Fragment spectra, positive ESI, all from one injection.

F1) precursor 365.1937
(81.0700 79) = C6H9+, (85.0649 119) = C5H9O+, (93.0699 84) = C7H9+
(95.0491 81) = C6H7O+, (95.0855 98) = C7H11+, (97.0647 64) = C6H9O+
(99.0440 194) = C5H7O2+, (99.0804 69) = C6H11O+, (107.0855 108) = C8H11+
(109.0648 113) = C7H9O+, (109.1012 72) = C8H13+, (111.0804 65) = C7H11O+
(119.0855 78) = C9H11+, (123.0804 116), (125.0960 91)
(135.0805 77), (149.0961 72), (151.0755 66) = C9H11O2+
(165.0910 130) = C10H13O2+, (183.1016 86) = C10H15O3+, (347.1850 143) = C20H27O5+ loss of H2O
(365.1929 1000) = precursor
ID: Ion formula C20H29O6+; adduct and structure open. Elutes at 2.8 min.

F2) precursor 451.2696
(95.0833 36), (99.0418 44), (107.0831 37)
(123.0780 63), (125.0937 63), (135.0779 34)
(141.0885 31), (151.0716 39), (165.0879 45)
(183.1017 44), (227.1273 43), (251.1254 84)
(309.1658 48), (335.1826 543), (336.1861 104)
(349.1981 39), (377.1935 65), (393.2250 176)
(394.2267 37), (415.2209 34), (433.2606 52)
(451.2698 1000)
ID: No annotation. Elutes at 2.9 min.

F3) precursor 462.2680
(59.0496 480) = C3H7O+, (81.0700 450) = C6H9+, (83.0493 525) = C5H7O+
(93.0699 372) = C7H9+, (95.0855 484) = C7H11+, (97.1012 315) = C7H13+
(99.0441 409) = C5H7O2+, (107.0855 540) = C8H11+, (109.0648 320) = C7H9O+
(109.1012 296) = C8H13+, (119.0855 498) = C9H11+, (121.1012 416)
(123.0804 715), (125.0961 903), (137.0962 429) = C9H13O+
(139.1116 369) = C9H15O+, (189.1121 335) = C9H17O4+, (227.1278 810) = C12H19O4+
(239.1272 291) = C13H19O4+, (241.1433 1000) = C13H21O4+, (245.1377 363) = C12H21O5+
(427.2296 624) = C22H35O8+ loss of H2O + NH3
ID: Likely formula C22H36O9 ([M+NH4]+, ion C22H40NO9+). Elutes at 3.1 min.

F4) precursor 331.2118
(55.0547 98) = C4H7+, (67.0545 87) = C5H7+, (81.0700 106) = C6H9+
(83.0856 166) = C6H11+, (93.0698 88) = C7H9+, (95.0855 113) = C7H11+
(97.1012 549) = C7H13+, (99.0804 87) = C6H11O+, (105.0335 90) = C7H5O+
(107.0855 187) = C8H11+, (109.1012 88) = C8H13+, (121.1012 91)
(125.0961 836), (135.0804 92), (143.1066 129) = C8H15O2+
(149.0597 573) = C9H9O2+, (153.0910 141) = C9H13O2+, (165.0546 389) = C9H9O3+
(171.1015 215) = C9H15O3+, (189.1121 1000) = C9H17O4+, (190.1155 98)
(279.1949 467)
ID: Likely formula C17H30O6 ([M+H]+, ion C17H31O6+). Elutes at 3.3 min.
Chance of each structure for C17H30O6 [M+H]+: O=C(O)CCCCCCCOC(=O)CCCCCCCC(=O)O (in silico) 0.10; something else 0.90

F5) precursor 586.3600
(59.0496 283) = C3H7O+, (67.0546 241) = C5H7+, (81.0700 409) = C6H9+
(83.0857 361) = C6H11+, (89.0598 435) = C4H9O2+, (93.0700 374) = C7H9+
(95.0856 447) = C7H11+, (97.1012 676) = C7H13+, (99.0804 243) = C6H11O+
(107.0856 504) = C8H11+, (109.1012 376) = C8H13+, (121.1012 266)
(123.0806 301), (125.0961 1000), (143.1068 240) = C8H15O2+
(153.0911 258) = C9H13O2+, (189.1123 512) = C9H17O4+, (191.1064 345) = C12H15O2+
(205.1226 286) = C13H17O2+, (227.1279 895) = C12H19O4+, (245.1380 471) = C12H21O5+
(289.1799 332) = C18H25O3+
ID: Ion formula C30H52NO10+; adduct and structure open. This ion alone may not settle the call. Elutes at 3.7 min.

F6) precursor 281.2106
(55.0547 364) = C4H7+, (57.0704 522) = C4H9+, (67.0546 308) = C5H7+
(69.0702 1000) = C5H9+, (71.0858 237) = C5H11+, (81.0700 570) = C6H9+
(83.0857 827) = C6H11+, (93.0699 265) = C7H9+, (95.0856 626) = C7H11+
(97.1012 689) = C7H13+, (107.0856 277) = C8H11+, (109.1012 451) = C8H13+
(111.1169 313) = C8H15+, (119.0856 247) = C9H11+, (121.1012 231)
(123.1168 198) = C9H15+, (133.1012 262), (135.1168 181) = C10H15+
(147.1169 250) = C11H15+, (151.1118 172) = C10H15O+, (161.1326 193)
(245.2264 178)
ID: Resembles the [M+H-H2O]+ spectrum of MG 16:1 (m/z 311.2581); the precursor differs by -C2H6. Ion formula C17H29O3+. The link is tentative. Elutes at 3.7 min.

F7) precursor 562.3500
(55.0547 236) = C4H7+, (67.0546 281) = C5H7+, (71.0858 305) = C5H11+
(81.0701 432) = C6H9+, (83.0856 298) = C6H11+, (93.0698 359) = C7H9+
(95.0854 408) = C7H11+, (97.0649 307) = C6H9O+, (97.1011 482) = C7H13+
(99.0804 459) = C6H11O+, (107.0855 396) = C8H11+, (109.1011 337) = C8H13+
(121.1011 273), (123.0804 263), (125.0961 876)
(133.1012 241), (139.0753 291) = C8H11O2+, (189.1120 548) = C9H17O4+
(201.1481 267) = C11H21O3+, (227.1280 1000) = C12H19O4+, (245.1376 593) = C12H21O5+
(527.3206 243)
ID: Ion formula C28H53NO8P+; adduct and structure open. This ion alone may not settle the call. Elutes at 4.0 min.

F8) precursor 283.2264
(57.0704 526) = C4H9+, (67.0545 499) = C5H7+, (69.0702 369) = C5H9+
(71.0858 435) = C5H11+, (79.0543 289) = C6H7+, (81.0700 944) = C6H9+
(83.0856 345) = C6H11+, (85.0649 399) = C5H9O+, (93.0699 476) = C7H9+
(95.0855 1000) = C7H11+, (97.0648 276) = C6H9O+, (97.1011 261) = C7H13+
(107.0855 426) = C8H11+, (109.1012 745) = C8H13+, (121.1012 509)
(123.1167 358) = C9H15+, (125.0961 366), (135.1167 374) = C10H15+
(147.1168 351), (155.1067 837) = C9H15O2+, (229.1949 277)
(265.2159 979) = C17H29O2+ loss of H2O
ID: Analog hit: FA 16:1 | [M+H-H2O]+ | delta +46.0055 | +CH2O2. Ion formula C17H31O3+. The scaffold is a hypothesis. Elutes at 4.2 min.

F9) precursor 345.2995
(57.0704 300) = C4H9+, (67.0546 342) = C5H7+, (69.0702 452) = C5H9+
(71.0859 208) = C5H11+, (81.0701 713) = C6H9+, (83.0857 507) = C6H11+
(95.0856 667) = C7H11+, (97.1012 515) = C7H13+, (107.0855 234) = C8H11+
(109.1012 478) = C8H13+, (119.0856 321) = C9H11+, (121.1012 329)
(123.1168 306) = C9H15+, (133.1013 420), (135.1169 218) = C10H15+
(147.1169 311) = C11H15+, (149.1326 210) = C11H17+, (161.1326 327) = C12H17+
(163.1483 210) = C12H19+, (175.1483 202) = C13H19+, (245.2263 1000) = C18H29+
(263.2368 736) = C18H31O+ loss of C2H10O3
ID: Likely formula C20H40O4 ([M+H]+, ion C20H41O4+). Likely class: Fatty Acyls. Elutes at 4.5 min.
Chance of each structure for C20H40O4 [M+H]+: ethyl 10,18-dihydroxyoctadecanoate, CCOC(=O)CCCCCCCCC(O)CCCCCCCCO 0.09; ethyl 9,18-dihydroxyoctadecanoate, CCOC(=O)CCCCCCCC(O)CCCCCCCCCO 0.07; something else 0.84

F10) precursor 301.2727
(57.0704 460) = C4H9+, (69.0702 541) = C5H9+, (71.0858 299) = C5H11+
(81.0701 565) = C6H9+, (83.0857 671) = C6H11+, (93.0701 299) = C7H9+
(95.0855 542) = C7H11+, (97.0650 299) = C6H9O+, (97.1012 568) = C7H13+
(107.0855 411) = C8H11+, (109.1012 281) = C8H13+, (111.0806 259) = C7H11O+
(111.1171 238) = C8H15+, (113.0597 424) = C6H9O2+, (121.1013 669)
(123.1166 267) = C9H15+, (135.1169 712) = C10H15+, (149.1327 467) = C11H17+
(163.1486 290) = C12H19+, (219.2110 1000) = C16H27+ loss of C2H10O3, (237.2211 600) = C16H29O+ loss of C2H8O2
(283.2626 303) = C18H35O2+ loss of H2O
ID: Likely formula C18H36O3 ([M+H]+, ion C18H37O3+). Likely class: Fatty Acyls. Elutes at 5.0 min.
Chance of each structure for C18H36O3 [M+H]+: ethyl 10-hydroxyhexadecanoate, CCCCCCC(O)CCCCCCCCC(=O)OCC 0.09; ethyl 9-hydroxyhexadecanoate, CCCCCCCC(O)CCCCCCCC(=O)OCC 0.05; something else 0.86

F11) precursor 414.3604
(57.0704 162) = C4H9+, (67.0545 46) = C5H7+, (69.0701 68) = C5H9+
(71.0856 59) = C5H11+, (81.0698 296) = C6H9+, (83.0857 41) = C6H11+
(85.1012 50) = C6H13+, (87.0441 55) = C4H7O2+, (95.0854 427) = C7H11+
(97.0647 498) = C6H9O+, (97.1015 71) = C7H13+, (99.0806 54) = C6H11O+
(109.1008 148) = C8H13+, (111.1166 71) = C8H15+, (119.0855 925) = C9H11+
(121.0648 213) = C8H9O+, (123.0804 599), (135.0792 45)
(135.1171 44) = C10H15+, (141.0910 1000) = C8H13O2+, (159.1149 53)
(379.3262 45)
ID: Likely formula C24H44O4 ([M+NH4]+, ion C24H48NO4+). Elutes at 5.5 min.

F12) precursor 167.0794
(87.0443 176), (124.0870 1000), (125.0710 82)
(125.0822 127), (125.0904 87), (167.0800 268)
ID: No annotation. Elutes at 6.3 min.

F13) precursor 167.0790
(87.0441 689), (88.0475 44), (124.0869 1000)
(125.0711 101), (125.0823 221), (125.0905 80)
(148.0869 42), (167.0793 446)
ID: Not annotated. Elutes at 7.5 min.

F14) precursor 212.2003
(55.0546 142) = C4H7+, (57.0703 119) = C4H9+, (59.0608 81)
(60.0448 257) = C2H6NO+, (69.0703 192) = C5H9+, (73.0287 156)
(83.0856 537) = C6H11+, (86.0601 263) = C4H8NO+, (87.0441 222)
(91.0542 150) = C7H7+, (94.0652 213) = C6H8N+, (97.1012 473) = C7H13+
(105.0335 140), (111.1169 107) = C8H15+, (119.0604 307)
(130.0861 118), (141.0659 182), (145.0425 152)
(149.0597 312), (153.1633 143) = C11H21+ loss of C2H5NO, (170.1903 583) = C11H24N+ loss of C2H2O
(212.2006 1000) = precursor
ID: Ion formula C13H26NO+; adduct and structure open. Elutes at 7.7 min.

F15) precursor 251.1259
(59.0496 782) = C3H7O+, (81.0699 99) = C6H9+, (84.9598 323)
(85.0650 117) = C5H9O+, (93.0700 157) = C7H9+, (95.0854 129) = C7H11+
(97.0652 101) = C6H9O+, (99.0441 377) = C5H7O2+, (99.0806 120) = C6H11O+
(117.0905 102) = C6H13O2+, (119.0863 118) = C9H11+, (121.0645 123) = C8H9O+
(123.0801 181), (133.1007 106), (137.0961 100) = C9H13O+
(145.1013 123) = C11H13+, (224.9287 352), (226.9230 652)
(226.9552 131), (232.9272 113), (233.1550 140)
(251.1255 1000) = precursor
ID: Ion formula C12H20NaO4+; adduct and structure open. This ion alone may not settle the call. Elutes at 8.0 min.

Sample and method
Species: Homo sapiens
Mass spectrometer: Q Exactive
Sample: extract: ethanol-water (9:1); time: day 3; method: C18 reverse phase, positive ESI, Q Exactive; material: oral cavity swab
Keywords: SEED, untargeted metabolomics, fecal
